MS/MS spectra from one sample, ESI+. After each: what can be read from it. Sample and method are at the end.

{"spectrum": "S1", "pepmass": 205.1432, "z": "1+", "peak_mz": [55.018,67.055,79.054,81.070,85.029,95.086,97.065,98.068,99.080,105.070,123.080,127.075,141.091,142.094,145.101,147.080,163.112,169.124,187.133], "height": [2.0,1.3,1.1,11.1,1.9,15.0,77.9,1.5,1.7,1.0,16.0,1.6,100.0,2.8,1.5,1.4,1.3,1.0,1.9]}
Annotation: Likely formula C10H20O4 ([M+H]+, ion C10H21O4+). Confidence 0.99. It comes off at 2.3 min.

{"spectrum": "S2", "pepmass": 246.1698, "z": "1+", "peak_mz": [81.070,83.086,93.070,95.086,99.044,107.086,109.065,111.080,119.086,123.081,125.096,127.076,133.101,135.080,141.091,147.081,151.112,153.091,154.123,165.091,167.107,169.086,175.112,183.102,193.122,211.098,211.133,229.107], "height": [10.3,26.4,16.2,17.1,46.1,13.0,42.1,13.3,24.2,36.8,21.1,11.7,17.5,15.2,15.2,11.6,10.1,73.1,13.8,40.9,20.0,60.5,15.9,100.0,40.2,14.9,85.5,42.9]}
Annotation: Likely formula C12H20O4 ([M+NH4]+, ion C12H24NO4+). Confidence 0.96. It comes off at 2.1 min.

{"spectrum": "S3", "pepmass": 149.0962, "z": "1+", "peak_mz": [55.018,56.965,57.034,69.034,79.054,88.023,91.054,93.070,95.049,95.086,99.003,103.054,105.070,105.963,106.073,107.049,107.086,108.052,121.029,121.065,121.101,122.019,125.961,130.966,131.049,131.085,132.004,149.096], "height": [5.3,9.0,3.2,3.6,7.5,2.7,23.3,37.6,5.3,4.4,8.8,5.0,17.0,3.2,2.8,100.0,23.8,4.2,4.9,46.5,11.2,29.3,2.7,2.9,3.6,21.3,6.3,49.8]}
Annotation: Ion formula C10H13O+; adduct and structure open. Confidence 1.00. It comes off at 2.2 min.

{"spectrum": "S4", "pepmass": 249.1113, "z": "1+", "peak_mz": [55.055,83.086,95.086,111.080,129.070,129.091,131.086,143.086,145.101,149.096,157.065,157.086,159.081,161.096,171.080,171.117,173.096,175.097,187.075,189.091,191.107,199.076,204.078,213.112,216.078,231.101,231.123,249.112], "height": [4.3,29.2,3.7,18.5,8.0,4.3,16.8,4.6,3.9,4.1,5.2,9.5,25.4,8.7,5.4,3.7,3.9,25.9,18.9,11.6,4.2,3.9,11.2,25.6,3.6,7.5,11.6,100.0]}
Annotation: Ion formula C14H17O4+; adduct and structure open. Confidence 1.00. It comes off at 2.3 min.

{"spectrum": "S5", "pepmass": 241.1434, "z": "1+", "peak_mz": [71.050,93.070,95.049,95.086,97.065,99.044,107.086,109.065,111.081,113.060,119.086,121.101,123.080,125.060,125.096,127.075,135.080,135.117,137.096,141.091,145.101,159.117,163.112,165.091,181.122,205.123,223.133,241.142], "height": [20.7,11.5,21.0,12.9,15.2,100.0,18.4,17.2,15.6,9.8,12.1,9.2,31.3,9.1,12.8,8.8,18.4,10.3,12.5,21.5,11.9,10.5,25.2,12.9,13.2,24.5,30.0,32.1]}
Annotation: Ion formula C13H21O4+; adduct and structure open. Confidence 0.99. It comes off at 2.2 min.
Possible structures for C13H20O4 [M+H]+ (probability): tridecane-2,5,8,11-tetrone, CCC(=O)CCC(=O)CCC(=O)CCC(C)=O (10%) | tridecane-2,5,8,12-tetrone, CC(=O)CCCC(=O)CCC(=O)CCC(C)=O (6%) | tridecane-2,5,9,12-tetrone, CC(=O)CCC(=O)CCCC(=O)CCC(C)=O (6%) | none of these (78%)

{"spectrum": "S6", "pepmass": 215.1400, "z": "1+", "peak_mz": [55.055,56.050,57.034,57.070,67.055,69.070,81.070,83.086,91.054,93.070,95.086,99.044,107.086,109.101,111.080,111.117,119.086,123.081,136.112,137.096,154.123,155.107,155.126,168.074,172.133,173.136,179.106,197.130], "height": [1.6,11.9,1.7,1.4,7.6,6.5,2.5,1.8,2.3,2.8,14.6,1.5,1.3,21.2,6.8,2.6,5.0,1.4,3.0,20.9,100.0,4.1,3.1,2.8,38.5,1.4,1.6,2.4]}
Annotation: Likely formula C10H18N2O3 ([M+H]+, ion C10H19N2O3+). Confidence 0.93. It comes off at 2.2 min.
Possible structures for C10H18N2O3 [M+H]+ (probability): Dethiobiotin, CC1NC(=O)NC1CCCCCC(=O)O (38%) | 2-[1-[(carbamoylamino)methyl]cyclohexyl]acetic acid, NC(=O)NCC1(CC(=O)O)CCCCC1 (4%) | none of these (58%)

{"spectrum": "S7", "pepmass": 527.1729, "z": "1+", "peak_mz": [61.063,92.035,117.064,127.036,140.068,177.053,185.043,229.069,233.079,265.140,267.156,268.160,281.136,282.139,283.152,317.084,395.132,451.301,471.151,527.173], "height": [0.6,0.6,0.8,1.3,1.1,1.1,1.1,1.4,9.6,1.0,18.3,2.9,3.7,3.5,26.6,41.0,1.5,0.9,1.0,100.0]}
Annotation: Likely formula C22H32O13 ([M+Na]+, ion C22H32NaO13+). Confidence 0.98. It comes off at 2.2 min.

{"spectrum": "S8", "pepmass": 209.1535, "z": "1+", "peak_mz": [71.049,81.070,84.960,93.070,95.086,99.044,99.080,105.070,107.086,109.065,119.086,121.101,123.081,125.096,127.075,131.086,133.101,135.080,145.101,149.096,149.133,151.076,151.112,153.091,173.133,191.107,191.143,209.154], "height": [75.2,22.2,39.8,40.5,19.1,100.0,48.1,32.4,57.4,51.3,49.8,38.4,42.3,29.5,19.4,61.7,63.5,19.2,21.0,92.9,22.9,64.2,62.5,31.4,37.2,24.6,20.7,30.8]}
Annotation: Ion formula C13H21O2+; adduct and structure open. Confidence 1.00. It comes off at 2.1 min.

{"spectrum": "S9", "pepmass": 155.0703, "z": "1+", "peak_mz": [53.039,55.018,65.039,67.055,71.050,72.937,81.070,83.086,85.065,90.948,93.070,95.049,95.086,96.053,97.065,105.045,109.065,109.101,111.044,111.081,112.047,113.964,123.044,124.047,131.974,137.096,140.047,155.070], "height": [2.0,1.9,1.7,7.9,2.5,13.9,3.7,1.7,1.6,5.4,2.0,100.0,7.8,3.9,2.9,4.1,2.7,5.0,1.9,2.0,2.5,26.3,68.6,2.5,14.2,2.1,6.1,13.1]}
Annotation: Ion formula C8H11O3+; adduct and structure open. Confidence 1.00. It comes off at 2.3 min.

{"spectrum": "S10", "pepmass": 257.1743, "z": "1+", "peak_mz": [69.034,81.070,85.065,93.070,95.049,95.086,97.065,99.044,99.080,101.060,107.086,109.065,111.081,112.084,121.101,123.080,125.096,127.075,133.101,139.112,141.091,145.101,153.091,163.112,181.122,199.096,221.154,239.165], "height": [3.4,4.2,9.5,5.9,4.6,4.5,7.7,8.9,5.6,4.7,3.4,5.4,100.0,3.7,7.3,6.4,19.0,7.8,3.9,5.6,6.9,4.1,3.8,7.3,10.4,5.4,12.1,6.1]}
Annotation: Ion formula C14H25O4+; adduct and structure open. Confidence 0.99. It comes off at 2.1 min.

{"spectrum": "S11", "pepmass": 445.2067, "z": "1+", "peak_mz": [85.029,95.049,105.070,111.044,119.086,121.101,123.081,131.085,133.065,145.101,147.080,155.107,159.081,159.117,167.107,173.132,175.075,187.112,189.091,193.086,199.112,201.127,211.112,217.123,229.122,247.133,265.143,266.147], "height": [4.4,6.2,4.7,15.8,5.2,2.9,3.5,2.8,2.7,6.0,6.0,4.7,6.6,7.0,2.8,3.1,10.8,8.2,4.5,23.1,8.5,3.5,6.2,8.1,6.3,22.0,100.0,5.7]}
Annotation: C21H32O10, [M+H]+, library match (level 2). SMILES CC(C=CC1(O)C2(C)COC1(C)CC(OC1OC(CO)C(O)C(O)C1O)C2)=CC(=O)O No standard was run, so an isomer is possible. Belongs to Lipids and lipid-like molecules > Prenol lipids. It comes off at 2.1 min.

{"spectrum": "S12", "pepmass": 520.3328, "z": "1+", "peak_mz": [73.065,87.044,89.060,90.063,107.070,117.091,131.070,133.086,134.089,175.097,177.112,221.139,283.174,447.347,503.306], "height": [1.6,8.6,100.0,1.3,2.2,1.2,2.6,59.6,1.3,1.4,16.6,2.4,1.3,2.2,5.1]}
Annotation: C22H46O12, seen as [M+NH4]+. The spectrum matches undecaethylene glycol, OCCOCCOCCOCCOCCOCCOCCOCCOCCOCCOCCO (MSI level 2). Class: Organooxygen compounds. It comes off at 2.3 min.

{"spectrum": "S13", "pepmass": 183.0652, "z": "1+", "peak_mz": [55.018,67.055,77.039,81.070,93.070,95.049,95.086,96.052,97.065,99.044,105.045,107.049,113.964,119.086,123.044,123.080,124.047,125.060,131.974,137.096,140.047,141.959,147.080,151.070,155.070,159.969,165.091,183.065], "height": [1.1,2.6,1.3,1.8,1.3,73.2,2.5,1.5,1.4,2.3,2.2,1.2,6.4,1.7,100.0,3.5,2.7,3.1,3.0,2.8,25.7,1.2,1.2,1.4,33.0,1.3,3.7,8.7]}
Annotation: Likely formula C9H10O4 ([M+H]+, ion C9H11O4+). Confidence 0.97. It comes off at 2.2 min.
Possible structures for C9H10O4 [M+H]+ (probability): Syringaldehyde, COc1cc(C=O)cc(OC)c1O (29%) | 5-hydroxy-2,4-dimethoxybenzaldehyde, COc1cc(OC)c(C=O)cc1O (3%) | 4-hydroxy-2,5-dimethoxybenzaldehyde, COc1cc(C=O)c(OC)cc1O (3%) | none of these (65%)

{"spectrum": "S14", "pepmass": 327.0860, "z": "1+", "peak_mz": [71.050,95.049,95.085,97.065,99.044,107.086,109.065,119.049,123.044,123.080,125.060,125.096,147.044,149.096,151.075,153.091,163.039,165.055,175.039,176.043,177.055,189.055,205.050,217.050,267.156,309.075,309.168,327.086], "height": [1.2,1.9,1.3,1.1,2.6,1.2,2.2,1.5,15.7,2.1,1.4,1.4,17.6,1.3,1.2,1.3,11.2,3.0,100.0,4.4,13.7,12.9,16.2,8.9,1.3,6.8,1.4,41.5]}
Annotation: Ion formula C18H15O6+; adduct and structure open. Likely class: Flavonoids. Confidence 1.00. It comes off at 2.3 min.

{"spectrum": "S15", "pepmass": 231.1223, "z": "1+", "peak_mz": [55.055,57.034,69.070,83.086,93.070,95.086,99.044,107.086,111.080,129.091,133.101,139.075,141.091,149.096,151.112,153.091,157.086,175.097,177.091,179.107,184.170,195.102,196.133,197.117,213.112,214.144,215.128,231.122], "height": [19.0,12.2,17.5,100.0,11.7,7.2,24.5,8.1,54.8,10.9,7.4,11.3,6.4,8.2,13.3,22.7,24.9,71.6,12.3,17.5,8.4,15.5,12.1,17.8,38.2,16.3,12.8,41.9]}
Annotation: Likely formula C11H18O5 ([M+H]+, ion C11H19O5+). Confidence 0.86. It comes off at 2.1 min.
Possible structures for C11H18O5 [M+H]+ (probability): 8-(oxiran-2-ylmethoxy)-8-oxooctanoic acid, O=C(O)CCCCCCC(=O)OCC1CO1 (28%) | none of these (72%)

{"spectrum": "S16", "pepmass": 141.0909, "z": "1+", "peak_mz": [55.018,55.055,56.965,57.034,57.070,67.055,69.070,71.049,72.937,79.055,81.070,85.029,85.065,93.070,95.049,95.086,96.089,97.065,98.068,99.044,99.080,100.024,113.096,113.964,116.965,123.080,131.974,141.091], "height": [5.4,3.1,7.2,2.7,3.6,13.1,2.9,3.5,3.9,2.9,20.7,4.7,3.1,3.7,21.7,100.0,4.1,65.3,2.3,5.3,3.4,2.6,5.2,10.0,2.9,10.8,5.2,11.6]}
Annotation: Ion formula C8H13O2+; adduct and structure open. Confidence 1.00. It comes off at 2.2 min.

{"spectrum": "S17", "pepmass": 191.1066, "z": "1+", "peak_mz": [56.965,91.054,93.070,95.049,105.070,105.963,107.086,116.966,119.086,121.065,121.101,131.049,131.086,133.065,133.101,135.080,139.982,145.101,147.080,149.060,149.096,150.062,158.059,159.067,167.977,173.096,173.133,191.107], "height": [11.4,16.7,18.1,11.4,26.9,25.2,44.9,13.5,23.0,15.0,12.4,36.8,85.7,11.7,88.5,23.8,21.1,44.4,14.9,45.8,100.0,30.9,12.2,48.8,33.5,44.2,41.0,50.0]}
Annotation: Ion formula C12H15O2+; adduct and structure open. Confidence 0.99. It comes off at 2.1 min.

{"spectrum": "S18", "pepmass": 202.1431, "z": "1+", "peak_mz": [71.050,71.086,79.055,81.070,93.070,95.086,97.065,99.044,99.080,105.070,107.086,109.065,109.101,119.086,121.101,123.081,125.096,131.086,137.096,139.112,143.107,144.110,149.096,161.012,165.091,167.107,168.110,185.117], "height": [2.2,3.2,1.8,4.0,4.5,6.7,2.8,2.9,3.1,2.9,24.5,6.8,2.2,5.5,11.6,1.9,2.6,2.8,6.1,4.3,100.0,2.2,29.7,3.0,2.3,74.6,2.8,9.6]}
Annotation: Likely formula C10H16O3 ([M+NH4]+, ion C10H20NO3+). Confidence 0.98. It comes off at 2.3 min.

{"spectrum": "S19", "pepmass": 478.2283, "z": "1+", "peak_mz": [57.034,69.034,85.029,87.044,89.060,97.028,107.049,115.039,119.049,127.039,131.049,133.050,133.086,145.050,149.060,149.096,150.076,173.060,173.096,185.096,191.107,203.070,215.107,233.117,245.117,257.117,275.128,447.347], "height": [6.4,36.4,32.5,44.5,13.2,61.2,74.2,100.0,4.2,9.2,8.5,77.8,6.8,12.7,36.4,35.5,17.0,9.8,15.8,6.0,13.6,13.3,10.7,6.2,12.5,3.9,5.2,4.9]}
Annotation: C21H32O11, [M+NH4]+, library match (level 2). SMILES CC(CCc1ccc(O)cc1)OC1OC(COC2OCC(O)(CO)C2O)C(O)C(O)C1O Regioisomers cannot be ruled out by MS2. Compound class: Lipids and lipid-like molecules > Fatty Acyls. It comes off at 2.2 min.

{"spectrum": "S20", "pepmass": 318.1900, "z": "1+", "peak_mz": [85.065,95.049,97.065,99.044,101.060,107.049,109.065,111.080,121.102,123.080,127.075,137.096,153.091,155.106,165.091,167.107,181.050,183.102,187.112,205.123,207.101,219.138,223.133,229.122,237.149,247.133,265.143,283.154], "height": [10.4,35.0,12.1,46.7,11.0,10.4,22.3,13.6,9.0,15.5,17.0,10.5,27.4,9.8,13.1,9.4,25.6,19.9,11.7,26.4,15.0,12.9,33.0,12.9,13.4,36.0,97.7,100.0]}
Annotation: Likely formula C15H24O6 ([M+NH4]+, ion C15H28NO6+). Confidence 0.95. It comes off at 2.1 min.

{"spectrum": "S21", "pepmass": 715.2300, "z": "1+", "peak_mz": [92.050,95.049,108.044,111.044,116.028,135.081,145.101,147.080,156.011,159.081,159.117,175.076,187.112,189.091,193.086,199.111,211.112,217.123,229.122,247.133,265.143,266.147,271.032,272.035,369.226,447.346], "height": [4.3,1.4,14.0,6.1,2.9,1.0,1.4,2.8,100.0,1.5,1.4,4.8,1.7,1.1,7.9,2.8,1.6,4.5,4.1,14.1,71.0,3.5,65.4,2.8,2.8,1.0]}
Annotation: No annotation. It comes off at 2.1 min.

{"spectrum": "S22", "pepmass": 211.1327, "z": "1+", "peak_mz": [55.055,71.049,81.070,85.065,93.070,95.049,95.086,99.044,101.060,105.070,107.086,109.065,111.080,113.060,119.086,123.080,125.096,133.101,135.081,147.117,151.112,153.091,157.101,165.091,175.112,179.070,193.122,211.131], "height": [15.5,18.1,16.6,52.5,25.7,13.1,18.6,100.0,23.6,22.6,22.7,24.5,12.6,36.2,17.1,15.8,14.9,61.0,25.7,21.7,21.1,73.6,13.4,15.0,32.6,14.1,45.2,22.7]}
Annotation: Ion formula C12H19O3+; adduct and structure open. Confidence 1.00. It comes off at 2.3 min.

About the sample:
Sample origin: Homo sapiens
MS platform: Q Exactive
This injection: clinical group: healthy; material: arm skin; extract: ethanol-water (9:1); method: C18 positive ESI, Q Exactive
Dataset: Amerindians UrbanizationGradient
Tags: feces, urine, skin, urban
